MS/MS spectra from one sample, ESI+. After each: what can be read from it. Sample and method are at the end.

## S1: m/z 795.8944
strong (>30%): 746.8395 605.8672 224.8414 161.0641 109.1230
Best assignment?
No confident match or formula. RT 786 s. CE 50.

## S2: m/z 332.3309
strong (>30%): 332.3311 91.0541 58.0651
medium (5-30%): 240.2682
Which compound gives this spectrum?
Composition C23H42N+; not identified further. Class: Benzene and substituted derivatives. RT 787 s. CE 50.

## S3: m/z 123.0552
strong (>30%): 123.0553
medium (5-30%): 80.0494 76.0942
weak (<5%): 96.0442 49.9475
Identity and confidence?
Likely formula C6H6N2O ([M+H]+, ion C6H7N2O+). RT 787 s. CE 50.
Chance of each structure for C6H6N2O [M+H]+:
  Nicotinamide, NC(=O)c1cccnc1 (30%)
  Isonicotinamide, NC(=O)c1ccncc1 (30%)
  none of these (40%)

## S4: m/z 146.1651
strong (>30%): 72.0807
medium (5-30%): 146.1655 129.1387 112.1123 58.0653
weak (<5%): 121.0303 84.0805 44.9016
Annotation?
Putatively spermidine (C7H19N3, [M+H]+): NCCCCNCCCN. Belongs to Organonitrogen compounds. RT 787 s. CE 50.

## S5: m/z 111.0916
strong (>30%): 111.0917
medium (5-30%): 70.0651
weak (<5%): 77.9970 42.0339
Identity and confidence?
Composition C6H11N2+; not identified further. RT 788 s. CE 50.

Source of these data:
Source: Homo sapiens (uninfected)
Mass spectrometer: Thermo Orbitrap Exploris 240
Sample: dose: 41 µM; health: uninfected; time: 12 h; material: red blood cells; chromatography: HILIC; Atlantis Premier BEH Z-HILIC (100 x 2.1mm, 1.7um)
Title: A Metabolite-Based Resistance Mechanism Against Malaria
